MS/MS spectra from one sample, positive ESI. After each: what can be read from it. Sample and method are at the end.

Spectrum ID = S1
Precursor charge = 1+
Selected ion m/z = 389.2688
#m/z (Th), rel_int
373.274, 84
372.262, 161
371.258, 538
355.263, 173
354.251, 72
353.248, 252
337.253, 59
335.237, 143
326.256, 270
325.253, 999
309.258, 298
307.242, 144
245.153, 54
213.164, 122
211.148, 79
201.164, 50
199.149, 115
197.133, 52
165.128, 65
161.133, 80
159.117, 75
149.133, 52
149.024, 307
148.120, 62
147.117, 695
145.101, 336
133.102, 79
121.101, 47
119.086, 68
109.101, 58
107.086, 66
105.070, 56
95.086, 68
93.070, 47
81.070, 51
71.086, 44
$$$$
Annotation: The ion is C24H37O4+. Class: Steroids and steroid derivatives. It comes off at 4.8 min.
Peaks: 371.258 C24H35O3+ loss of H2O | 353.248 C24H33O2+ loss of 2 H2O | 335.237 C24H31O+ loss of 3 H2O | 325.253 C23H33O+ loss of CH2O2 + H2O | 309.258 C23H33+ loss of CH4O4 | 307.242 C23H31+ loss of CH6O4 | 245.153 C16H21O2+ | 213.164 C16H21+ | 211.148 C16H19+ | 201.164 C15H21+ | 199.149 C15H19+ | 197.133 C15H17+ | 165.128 C11H17O+ | 161.133 C12H17+ | 159.117 C12H15+ | 149.133 C11H17+ | 149.024 C8H5O3+ | 147.117 C11H15+ | 145.101 C11H13+ | 133.102 C10H13+ | 121.101 C9H13+ | 119.086 C9H11+ | 109.101 C8H13+ | 107.086 C8H11+ | 105.070 C8H9+ | 95.086 C7H11+ | 93.070 C7H9+ | 81.070 C6H9+ | 71.086 C5H11+

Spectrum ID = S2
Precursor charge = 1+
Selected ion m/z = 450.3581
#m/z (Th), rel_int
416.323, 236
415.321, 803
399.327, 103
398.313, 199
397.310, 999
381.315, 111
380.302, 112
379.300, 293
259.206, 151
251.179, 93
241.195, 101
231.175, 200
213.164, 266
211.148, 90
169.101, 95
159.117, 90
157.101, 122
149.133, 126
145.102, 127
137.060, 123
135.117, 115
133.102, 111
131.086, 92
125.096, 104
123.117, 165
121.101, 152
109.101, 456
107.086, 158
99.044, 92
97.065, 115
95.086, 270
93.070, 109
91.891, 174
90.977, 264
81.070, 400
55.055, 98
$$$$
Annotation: C27H48NO4+; most likely C27H44O4 as [M+NH4]+. No structure assigned. Class: Steroids and steroid derivatives. It comes off at 4.8 min.
Peaks: 415.321 C27H43O3+ loss of H2O + NH3 | 397.310 C27H41O2+ loss of 2 H2O + NH3 | 379.300 C27H39O+ loss of H9NO3 | 259.206 C18H27O+ | 241.195 C18H25+ | 231.175 C16H23O+ | 213.164 C16H21+ | 211.148 C16H19+ | 169.101 C13H13+ | 159.117 C12H15+ | 157.101 C12H13+ | 149.133 C11H17+ | 145.102 C11H13+ | 137.060 C8H9O2+ | 135.117 C10H15+ | 133.102 C10H13+ | 131.086 C10H11+ | 125.096 C8H13O+ | 123.117 C9H15+ | 121.101 C9H13+ | 109.101 C8H13+ | 107.086 C8H11+ | 99.044 C5H7O2+ | 97.065 C6H9O+ | 95.086 C7H11+ | 93.070 C7H9+ | 81.070 C6H9+ | 55.055 C4H7+

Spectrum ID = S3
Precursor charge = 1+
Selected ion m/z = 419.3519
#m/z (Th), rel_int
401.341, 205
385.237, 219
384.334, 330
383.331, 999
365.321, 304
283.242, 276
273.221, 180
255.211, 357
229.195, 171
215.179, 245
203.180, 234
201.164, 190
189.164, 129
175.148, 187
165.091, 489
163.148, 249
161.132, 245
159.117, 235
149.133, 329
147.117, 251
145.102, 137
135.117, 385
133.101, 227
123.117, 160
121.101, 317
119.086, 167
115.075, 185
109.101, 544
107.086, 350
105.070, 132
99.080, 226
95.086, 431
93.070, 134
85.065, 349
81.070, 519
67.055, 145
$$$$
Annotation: Level 3: related to the [M+H]+ ion of Panaxadiol, CC1(C)CCCC(C)(C2CCC3(C)C2C(O)CC2C4(C)CCC(O)C(C)(C)C4CCC23C)O1, with -C3H6 (-42.0470 Da). Likely C27H46O3, observed as [M+H]+. The formula is firmer than the structure. It comes off at 4.9 min.
Peaks: 401.341 C27H45O2+ loss of H2O | 383.331 C27H43O+ loss of 2 H2O | 365.321 C27H41+ loss of 3 H2O | 229.195 C17H25+ | 215.179 C16H23+ | 203.180 C15H23+ | 201.164 C15H21+ | 189.164 C14H21+ | 175.148 C13H19+ | 163.148 C12H19+ | 161.132 C12H17+ | 159.117 C12H15+ | 149.133 C11H17+ | 147.117 C11H15+ | 145.102 C11H13+ | 135.117 C10H15+ | 133.101 C10H13+ | 123.117 C9H15+ | 121.101 C9H13+ | 119.086 C9H11+ | 109.101 C8H13+ | 107.086 C8H11+ | 105.070 C8H9+ | 99.080 C6H11O+ | 95.086 C7H11+ | 93.070 C7H9+ | 85.065 C5H9O+ | 81.070 C6H9+ | 67.055 C5H7+

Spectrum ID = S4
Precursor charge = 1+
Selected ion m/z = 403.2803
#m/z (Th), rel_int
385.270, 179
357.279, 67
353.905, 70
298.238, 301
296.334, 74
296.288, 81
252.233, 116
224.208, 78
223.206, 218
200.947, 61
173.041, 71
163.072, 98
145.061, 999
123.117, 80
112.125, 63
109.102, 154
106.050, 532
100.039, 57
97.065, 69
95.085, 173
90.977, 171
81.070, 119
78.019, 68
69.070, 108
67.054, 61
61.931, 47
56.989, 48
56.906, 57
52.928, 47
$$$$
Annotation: C20H39N2O6+; most likely C20H38N2O6 as [M+H]+. No structure assigned. Class: Carboxylic acids and derivatives. It comes off at 4.9 min.
Chance of each structure for C20H38N2O6 [M+H]+: CC(C)CCCCCCCCCC(O)CC(=O)NCC(=O)NC(CO)C(=O)O (in silico), p=14% | CCCCCCCCCCCCC(O)CC(=O)NCC(=O)NC(CO)C(=O)O (in silico), p=10% | other, p=76%
Peaks: 385.270 C20H37N2O5+ loss of H2O | 298.238 C17H32NO3+ | 252.233 C16H30NO+ | 223.206 C15H27O+ | 163.072 C5H11N2O4+ | 145.061 C5H9N2O3+ | 123.117 C9H15+ | 109.102 C8H13+ | 106.050 C3H8NO3+ | 100.039 C4H6NO2+ | 97.065 C6H9O+ | 95.085 C7H11+ | 81.070 C6H9+ | 78.019 CH4NO3+ | 69.070 C5H9+ | 67.054 C5H7+

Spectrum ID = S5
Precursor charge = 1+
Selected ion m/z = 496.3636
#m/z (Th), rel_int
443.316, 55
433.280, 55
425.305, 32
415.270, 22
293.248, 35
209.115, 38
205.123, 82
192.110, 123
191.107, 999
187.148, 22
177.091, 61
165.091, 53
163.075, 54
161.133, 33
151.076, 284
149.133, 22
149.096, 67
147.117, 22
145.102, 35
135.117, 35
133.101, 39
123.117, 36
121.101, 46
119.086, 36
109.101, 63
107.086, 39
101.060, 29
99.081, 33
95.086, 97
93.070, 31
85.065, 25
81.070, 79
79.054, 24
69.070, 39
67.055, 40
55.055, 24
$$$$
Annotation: C28H50NO6+; most likely C28H46O6 as [M+NH4]+. No structure assigned. It comes off at 4.9 min.
Peaks: 443.316 C28H43O4+ loss of 2 H2O + NH3 | 205.123 C13H17O2+ | 191.107 C12H15O2+ | 177.091 C11H13O2+ | 165.091 C10H13O2+ | 163.075 C10H11O2+ | 151.076 C9H11O2+ | 149.096 C10H13O+ | 121.101 C9H13+ | 109.101 C8H13+ | 95.086 C7H11+ | 81.070 C6H9+

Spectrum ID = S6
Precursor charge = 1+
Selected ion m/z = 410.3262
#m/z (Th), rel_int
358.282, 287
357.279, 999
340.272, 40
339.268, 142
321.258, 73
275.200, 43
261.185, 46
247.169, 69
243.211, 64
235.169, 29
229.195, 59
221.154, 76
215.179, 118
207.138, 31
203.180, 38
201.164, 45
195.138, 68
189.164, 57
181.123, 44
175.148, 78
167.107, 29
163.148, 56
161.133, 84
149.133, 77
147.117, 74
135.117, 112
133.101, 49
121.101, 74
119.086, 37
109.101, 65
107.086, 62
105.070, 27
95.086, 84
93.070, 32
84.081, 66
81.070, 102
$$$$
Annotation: The ion is C24H44NO4+. It comes off at 4.9 min.
Peaks: 357.279 C24H37O2+ loss of 2 H2O + NH3 | 339.268 C24H35O+ loss of H9NO3 | 321.258 C24H33+ loss of H11NO4 | 221.154 C14H21O2+ | 215.179 C16H23+ | 201.164 C15H21+ | 195.138 C12H19O2+ | 189.164 C14H21+ | 181.123 C11H17O2+ | 175.148 C13H19+ | 163.148 C12H19+ | 161.133 C12H17+ | 149.133 C11H17+ | 147.117 C11H15+ | 135.117 C10H15+ | 133.101 C10H13+ | 121.101 C9H13+ | 109.101 C8H13+ | 107.086 C8H11+ | 95.086 C7H11+ | 81.070 C6H9+

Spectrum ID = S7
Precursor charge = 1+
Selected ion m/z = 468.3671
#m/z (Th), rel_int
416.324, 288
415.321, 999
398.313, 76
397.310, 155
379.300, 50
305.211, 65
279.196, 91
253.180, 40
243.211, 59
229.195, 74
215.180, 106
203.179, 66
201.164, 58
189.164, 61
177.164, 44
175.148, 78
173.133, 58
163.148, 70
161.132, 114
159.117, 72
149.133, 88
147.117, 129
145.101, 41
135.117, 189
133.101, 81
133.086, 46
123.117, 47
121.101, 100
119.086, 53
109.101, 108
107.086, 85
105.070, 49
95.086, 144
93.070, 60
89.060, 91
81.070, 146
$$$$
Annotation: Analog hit: ChenoDeoxyCholic acid | CC(CCC(=O)O)C1CCC2C3C(O)CC4CC(O)CCC4(C)C3CCC12C | [M+NH4]+ | delta +58.0419 | +C3H6O. That gives C27H46O5 ([M+NH4]+). The formula is firmer than the structure. It comes off at 5.0 min.
Peaks: 415.321 C27H43O3+ loss of 2 H2O + NH3 | 397.310 C27H41O2+ loss of H9NO3 | 379.300 C27H39O+ loss of H11NO4 | 279.196 C17H27O3+ | 253.180 C15H25O3+ | 243.211 C18H27+ | 229.195 C17H25+ | 215.180 C16H23+ | 201.164 C15H21+ | 189.164 C14H21+ | 175.148 C13H19+ | 163.148 C12H19+ | 161.132 C12H17+ | 159.117 C12H15+ | 149.133 C11H17+ | 147.117 C11H15+ | 145.101 C11H13+ | 135.117 C10H15+ | 133.101 C10H13+ | 123.117 C9H15+ | 121.101 C9H13+ | 119.086 C9H11+ | 109.101 C8H13+ | 107.086 C8H11+ | 105.070 C8H9+ | 95.086 C7H11+ | 93.070 C7H9+ | 81.070 C6H9+

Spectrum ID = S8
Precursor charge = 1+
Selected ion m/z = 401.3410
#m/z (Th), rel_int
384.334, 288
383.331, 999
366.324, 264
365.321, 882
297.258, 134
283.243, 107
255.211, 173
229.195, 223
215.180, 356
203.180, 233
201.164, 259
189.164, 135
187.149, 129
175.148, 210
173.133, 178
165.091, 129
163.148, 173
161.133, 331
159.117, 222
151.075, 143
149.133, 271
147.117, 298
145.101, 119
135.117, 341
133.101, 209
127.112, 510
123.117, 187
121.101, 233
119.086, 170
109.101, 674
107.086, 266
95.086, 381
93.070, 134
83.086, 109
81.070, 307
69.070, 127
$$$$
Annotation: The ion is C27H45O2+. Class: Steroids and steroid derivatives. It comes off at 5.0 min.
Peaks: 383.331 C27H43O+ loss of H2O | 365.321 C27H41+ loss of 2 H2O | 297.258 C22H33+ | 283.243 C21H31+ | 255.211 C19H27+ | 229.195 C17H25+ | 215.180 C16H23+ | 203.180 C15H23+ | 201.164 C15H21+ | 189.164 C14H21+ | 187.149 C14H19+ | 175.148 C13H19+ | 173.133 C13H17+ | 165.091 C10H13O2+ | 163.148 C12H19+ | 161.133 C12H17+ | 159.117 C12H15+ | 151.075 C9H11O2+ | 149.133 C11H17+ | 147.117 C11H15+ | 145.101 C11H13+ | 135.117 C10H15+ | 133.101 C10H13+ | 127.112 C8H15O+ | 123.117 C9H15+ | 121.101 C9H13+ | 119.086 C9H11+ | 109.101 C8H13+ | 107.086 C8H11+ | 95.086 C7H11+ | 93.070 C7H9+ | 83.086 C6H11+ | 81.070 C6H9+ | 69.070 C5H9+

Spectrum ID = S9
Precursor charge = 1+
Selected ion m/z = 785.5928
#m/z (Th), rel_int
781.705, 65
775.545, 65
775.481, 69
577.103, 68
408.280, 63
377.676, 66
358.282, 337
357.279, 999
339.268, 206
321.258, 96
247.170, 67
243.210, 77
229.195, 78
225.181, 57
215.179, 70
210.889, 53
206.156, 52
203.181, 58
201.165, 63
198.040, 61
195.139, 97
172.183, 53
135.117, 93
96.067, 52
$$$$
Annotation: The ion is C48H81O8+. Class: Steroids and steroid derivatives. It comes off at 5.0 min.
Chance of each structure for C24H40O4 [2M+H]+: Deoxycholic acid, CC(CCC(=O)O)C1CCC2C3CCC4CC(O)CCC4(C)C3CC(O)C12C, p=30% | other, p=70%
Peaks: 357.279 C24H37O2+ | 339.268 C24H35O+ | 321.258 C24H33+ | 247.170 C16H23O2+ | 243.210 C18H27+ | 229.195 C17H25+ | 215.179 C16H23+ | 203.181 C15H23+ | 201.165 C15H21+ | 195.139 C12H19O2+ | 135.117 C10H15+

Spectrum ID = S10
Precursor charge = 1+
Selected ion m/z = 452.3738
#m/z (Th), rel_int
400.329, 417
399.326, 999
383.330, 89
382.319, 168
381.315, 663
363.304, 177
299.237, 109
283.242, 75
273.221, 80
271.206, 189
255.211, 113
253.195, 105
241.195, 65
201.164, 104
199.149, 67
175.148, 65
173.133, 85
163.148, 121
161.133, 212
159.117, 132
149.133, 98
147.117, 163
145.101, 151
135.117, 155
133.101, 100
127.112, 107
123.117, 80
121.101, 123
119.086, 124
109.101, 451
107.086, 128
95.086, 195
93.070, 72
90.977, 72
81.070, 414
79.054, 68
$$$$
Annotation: C27H50NO4+; most likely C27H46O4 as [M+NH4]+. No structure assigned. Class: Steroids and steroid derivatives. It comes off at 5.1 min.
Peaks: 399.326 C27H43O2+ loss of 2 H2O + NH3 | 381.315 C27H41O+ loss of H9NO3 | 363.304 C27H39+ loss of H11NO4 | 241.195 C18H25+ | 201.164 C15H21+ | 199.149 C15H19+ | 175.148 C13H19+ | 173.133 C13H17+ | 163.148 C12H19+ | 161.133 C12H17+ | 159.117 C12H15+ | 149.133 C11H17+ | 147.117 C11H15+ | 145.101 C11H13+ | 135.117 C10H15+ | 133.101 C10H13+ | 127.112 C8H15O+ | 123.117 C9H15+ | 121.101 C9H13+ | 119.086 C9H11+ | 109.101 C8H13+ | 107.086 C8H11+ | 95.086 C7H11+ | 93.070 C7H9+ | 81.070 C6H9+ | 79.054 C6H7+

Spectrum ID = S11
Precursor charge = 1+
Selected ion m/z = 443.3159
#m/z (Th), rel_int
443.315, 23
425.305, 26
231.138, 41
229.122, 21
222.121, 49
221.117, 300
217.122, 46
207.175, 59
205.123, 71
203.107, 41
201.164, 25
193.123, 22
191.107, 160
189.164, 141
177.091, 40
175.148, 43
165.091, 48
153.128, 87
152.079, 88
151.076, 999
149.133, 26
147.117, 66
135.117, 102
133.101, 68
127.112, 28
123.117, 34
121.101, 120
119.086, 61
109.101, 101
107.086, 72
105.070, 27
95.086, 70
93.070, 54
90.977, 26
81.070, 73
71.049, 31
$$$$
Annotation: The ion is C28H43O4+. Class: Prenol lipids. It comes off at 5.1 min.
Peaks: 443.315 C28H43O4+ (precursor) | 231.138 C15H19O2+ | 221.117 C13H17O3+ | 217.122 C14H17O2+ | 207.175 C14H23O+ | 205.123 C13H17O2+ | 203.107 C13H15O2+ | 191.107 C12H15O2+ | 189.164 C14H21+ | 175.148 C13H19+ | 165.091 C10H13O2+ | 153.128 C10H17O+ | 151.076 C9H11O2+ | 147.117 C11H15+ | 135.117 C10H15+ | 133.101 C10H13+ | 121.101 C9H13+ | 119.086 C9H11+ | 109.101 C8H13+ | 107.086 C8H11+ | 95.086 C7H11+ | 93.070 C7H9+ | 81.070 C6H9+

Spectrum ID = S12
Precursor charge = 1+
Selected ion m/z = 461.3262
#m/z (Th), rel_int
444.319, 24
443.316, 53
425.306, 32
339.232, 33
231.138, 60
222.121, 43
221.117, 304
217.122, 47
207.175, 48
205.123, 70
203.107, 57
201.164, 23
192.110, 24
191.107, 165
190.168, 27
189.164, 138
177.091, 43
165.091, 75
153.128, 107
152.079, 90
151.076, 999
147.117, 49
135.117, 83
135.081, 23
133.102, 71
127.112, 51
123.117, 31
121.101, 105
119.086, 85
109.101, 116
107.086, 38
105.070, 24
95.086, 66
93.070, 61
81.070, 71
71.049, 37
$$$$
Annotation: The ion is C28H45O5+. Class: Prenol lipids. It comes off at 5.1 min.
Peaks: 443.316 C28H43O4+ loss of H2O | 231.138 C15H19O2+ | 221.117 C13H17O3+ | 217.122 C14H17O2+ | 207.175 C14H23O+ | 205.123 C13H17O2+ | 203.107 C13H15O2+ | 191.107 C12H15O2+ | 189.164 C14H21+ | 177.091 C11H13O2+ | 165.091 C10H13O2+ | 153.128 C10H17O+ | 151.076 C9H11O2+ | 147.117 C11H15+ | 135.117 C10H15+ | 133.102 C10H13+ | 127.112 C8H15O+ | 121.101 C9H13+ | 119.086 C9H11+ | 109.101 C8H13+ | 95.086 C7H11+ | 93.070 C7H9+ | 81.070 C6H9+

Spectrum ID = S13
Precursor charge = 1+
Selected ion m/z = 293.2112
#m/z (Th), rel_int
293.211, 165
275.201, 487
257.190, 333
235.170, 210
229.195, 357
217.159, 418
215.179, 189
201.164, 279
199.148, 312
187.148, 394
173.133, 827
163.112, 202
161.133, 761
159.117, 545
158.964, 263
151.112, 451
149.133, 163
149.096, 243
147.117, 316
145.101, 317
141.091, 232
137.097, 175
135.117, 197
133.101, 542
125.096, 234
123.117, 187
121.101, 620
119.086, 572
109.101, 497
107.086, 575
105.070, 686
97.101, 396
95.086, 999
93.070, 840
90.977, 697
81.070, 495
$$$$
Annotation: The ion is C18H29O3+. It comes off at 5.1 min.
Peaks: 293.211 C18H29O3+ (precursor) | 275.201 C18H27O2+ loss of H2O | 257.190 C18H25O+ loss of 2 H2O | 235.170 C15H23O2+ loss of C3H6O | 229.195 C17H25+ loss of CH2O2 + H2O | 217.159 C15H21O+ loss of C3H8O2 | 215.179 C16H23+ loss of C2H6O3 | 201.164 C15H21+ loss of C3H8O3 | 199.148 C15H19+ loss of C3H10O3 | 187.148 C14H19+ | 173.133 C13H17+ | 163.112 C11H15O+ | 161.133 C12H17+ | 159.117 C12H15+ | 151.112 C10H15O+ | 149.133 C11H17+ | 149.096 C10H13O+ | 147.117 C11H15+ | 145.101 C11H13+ | 141.091 C8H13O2+ | 137.097 C9H13O+ | 135.117 C10H15+ | 133.101 C10H13+ | 125.096 C8H13O+ | 123.117 C9H15+ | 121.101 C9H13+ | 119.086 C9H11+ | 109.101 C8H13+ | 107.086 C8H11+ | 105.070 C8H9+ | 97.101 C7H13+ | 95.086 C7H11+ | 93.070 C7H9+ | 81.070 C6H9+

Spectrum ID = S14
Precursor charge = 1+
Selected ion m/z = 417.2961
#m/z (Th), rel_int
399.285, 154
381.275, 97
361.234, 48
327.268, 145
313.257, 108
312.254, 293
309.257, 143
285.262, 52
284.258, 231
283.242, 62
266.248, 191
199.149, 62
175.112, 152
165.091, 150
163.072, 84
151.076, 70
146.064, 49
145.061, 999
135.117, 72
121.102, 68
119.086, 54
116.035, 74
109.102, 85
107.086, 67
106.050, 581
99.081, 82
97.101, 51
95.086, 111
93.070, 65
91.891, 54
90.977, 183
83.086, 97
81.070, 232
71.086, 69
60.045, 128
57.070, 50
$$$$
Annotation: C21H41N2O6+; most likely C21H40N2O6 as [M+H]+. No structure assigned. Class: Carboxylic acids and derivatives. It comes off at 5.1 min.
Chance of each structure for C21H40N2O6 [M+H]+: CCCCCCCCCCCCCC(O)CC(=O)NCC(=O)NC(CO)C(=O)O (in silico), p=15% | CC(C)CCCCCCCCCCC(O)CC(=O)NCC(=O)NC(CO)C(=O)O (in silico), p=6% | other, p=79%
Peaks: 399.285 C21H39N2O5+ loss of H2O | 381.275 C21H37N2O4+ loss of 2 H2O | 361.234 C17H33N2O6+ loss of C4H8 | 312.254 C18H34NO3+ | 284.258 C17H34NO2+ | 266.248 C17H32NO+ | 199.149 C15H19+ | 175.112 C12H15O+ | 165.091 C10H13O2+ | 163.072 C5H11N2O4+ | 151.076 C9H11O2+ | 145.061 C5H9N2O3+ | 135.117 C10H15+ | 121.102 C9H13+ | 119.086 C9H11+ | 116.035 C4H6NO3+ | 109.102 C8H13+ | 107.086 C8H11+ | 106.050 C3H8NO3+ | 99.081 C6H11O+ | 97.101 C7H13+ | 95.086 C7H11+ | 93.070 C7H9+ | 83.086 C6H11+ | 81.070 C6H9+ | 71.086 C5H11+ | 60.045 C2H6NO+ | 57.070 C4H9+

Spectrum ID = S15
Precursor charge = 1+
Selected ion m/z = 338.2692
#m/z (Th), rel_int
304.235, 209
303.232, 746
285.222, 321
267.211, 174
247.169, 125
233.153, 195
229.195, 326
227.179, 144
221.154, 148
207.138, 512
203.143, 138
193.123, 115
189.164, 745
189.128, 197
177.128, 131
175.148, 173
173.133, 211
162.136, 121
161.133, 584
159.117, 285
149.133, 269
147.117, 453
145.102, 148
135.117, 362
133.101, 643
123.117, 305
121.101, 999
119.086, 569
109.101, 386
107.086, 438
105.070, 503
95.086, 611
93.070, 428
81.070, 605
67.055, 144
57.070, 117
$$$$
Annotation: C20H36NO3+; most likely C20H32O3 as [M+NH4]+. No structure assigned. It comes off at 5.3 min.
Peaks: 303.232 C20H31O2+ loss of H2O + NH3 | 285.222 C20H29O+ loss of 2 H2O + NH3 | 267.211 C20H27+ loss of H9NO3 | 229.195 C17H25+ | 227.179 C17H23+ | 221.154 C14H21O2+ | 207.138 C13H19O2+ | 193.123 C12H17O2+ | 189.164 C14H21+ | 177.128 C12H17O+ | 175.148 C13H19+ | 173.133 C13H17+ | 161.133 C12H17+ | 159.117 C12H15+ | 149.133 C11H17+ | 147.117 C11H15+ | 145.102 C11H13+ | 135.117 C10H15+ | 133.101 C10H13+ | 123.117 C9H15+ | 121.101 C9H13+ | 119.086 C9H11+ | 109.101 C8H13+ | 107.086 C8H11+ | 105.070 C8H9+ | 95.086 C7H11+ | 93.070 C7H9+ | 81.070 C6H9+ | 67.055 C5H7+ | 57.070 C4H9+

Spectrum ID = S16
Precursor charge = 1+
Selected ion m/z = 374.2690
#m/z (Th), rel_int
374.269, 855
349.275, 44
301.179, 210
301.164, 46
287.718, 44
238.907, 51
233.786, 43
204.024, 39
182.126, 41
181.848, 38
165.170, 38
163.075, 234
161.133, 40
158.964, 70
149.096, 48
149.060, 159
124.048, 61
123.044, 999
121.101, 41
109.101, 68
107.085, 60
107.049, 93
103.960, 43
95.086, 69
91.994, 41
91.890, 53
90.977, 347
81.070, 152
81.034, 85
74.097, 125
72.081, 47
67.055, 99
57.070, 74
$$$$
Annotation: C23H36NO3+; most likely C23H35NO3 as [M+H]+. No structure assigned. Class: Phenols. It comes off at 5.3 min.
Chance of each structure for C23H35NO3 [M+H]+: CC(C)CNC(=O)C=CC=CCCCCCCCCc1ccc(O)c(O)c1 (in silico), p=20% | other, p=80%
Peaks: 374.269 C23H36NO3+ (precursor) | 163.075 C10H11O2+ | 161.133 C12H17+ | 149.096 C10H13O+ | 149.060 C9H9O2+ | 123.044 C7H7O2+ | 121.101 C9H13+ | 109.101 C8H13+ | 107.085 C8H11+ | 107.049 C7H7O+ | 95.086 C7H11+ | 81.070 C6H9+ | 81.034 C5H5O+ | 74.097 C4H12N+ | 72.081 C4H10N+ | 67.055 C5H7+ | 57.070 C4H9+

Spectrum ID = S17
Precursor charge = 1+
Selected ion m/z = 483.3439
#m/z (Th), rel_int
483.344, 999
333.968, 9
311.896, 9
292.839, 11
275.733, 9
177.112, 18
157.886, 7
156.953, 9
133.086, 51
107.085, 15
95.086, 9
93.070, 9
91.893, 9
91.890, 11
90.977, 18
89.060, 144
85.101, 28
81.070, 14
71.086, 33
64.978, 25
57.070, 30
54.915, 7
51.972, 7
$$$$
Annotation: The ion is C29H48NaO4+. Class: Prenol lipids. Another ion of the same compound would help confirm this. It comes off at 5.4 min.
Peaks: 483.344 C29H48NaO4+ (precursor) | 107.085 C8H11+ | 95.086 C7H11+ | 93.070 C7H9+ | 85.101 C6H13+ | 81.070 C6H9+ | 71.086 C5H11+ | 57.070 C4H9+

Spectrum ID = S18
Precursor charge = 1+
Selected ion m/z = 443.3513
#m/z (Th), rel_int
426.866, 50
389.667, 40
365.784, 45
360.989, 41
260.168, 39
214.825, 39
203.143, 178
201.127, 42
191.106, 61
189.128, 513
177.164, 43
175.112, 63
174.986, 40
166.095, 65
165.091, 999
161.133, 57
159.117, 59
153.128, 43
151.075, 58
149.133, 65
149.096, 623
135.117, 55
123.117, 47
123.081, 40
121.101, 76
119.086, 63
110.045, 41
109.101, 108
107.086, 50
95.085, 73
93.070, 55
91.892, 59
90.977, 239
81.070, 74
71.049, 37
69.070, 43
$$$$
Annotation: The ion is C29H47O3+. Class: Prenol lipids. It comes off at 5.4 min.
Chance of each structure: CC(C)=CCCC(C)=CCCC(C)=CCCC(C)(O)CCc1c(C)c(O)c(C)c(C)c1O as [M+H]+, p=14% | CC(C)=CCCC(C)=CCCC(C)=CCCC(C)(O)CCc1c(C)c(C)c(O)c(O)c1C as [M+H]+, p=11% | 13'-carboxy-alpha-tocopherol, Cc1c(C)c2c(c(C)c1O)CCC(C)(CCCC(C)CCCC(C)CCCC(C)C(=O)O)O2 as [M+H-H2O]+, p=7% | CCC(C)=CCCC(C)=CCCC(C)=CCC(C)(O)CCc1c(C)c(O)c(C)c(C)c1O as [M+H]+, p=5% | other, p=63%
Peaks: 203.143 C14H19O+ | 201.127 C14H17O+ | 191.106 C12H15O2+ | 189.128 C13H17O+ | 177.164 C13H21+ | 175.112 C12H15O+ | 165.091 C10H13O2+ | 161.133 C12H17+ | 159.117 C12H15+ | 153.128 C10H17O+ | 151.075 C9H11O2+ | 149.133 C11H17+ | 149.096 C10H13O+ | 135.117 C10H15+ | 123.117 C9H15+ | 121.101 C9H13+ | 119.086 C9H11+ | 109.101 C8H13+ | 107.086 C8H11+ | 95.085 C7H11+ | 93.070 C7H9+ | 81.070 C6H9+ | 69.070 C5H9+

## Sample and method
Organism or sample type: Homo sapiens
Mass spectrometer: Q Exactive
Preparation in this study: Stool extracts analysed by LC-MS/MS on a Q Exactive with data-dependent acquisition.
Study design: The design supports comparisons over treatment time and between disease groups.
Time: week 2
Clinical group: ulcerative colitis
Material: feces
Data set: Untargeted Metabolomics Samples UCSD
Tags: untargeted metabolomics, LCMS
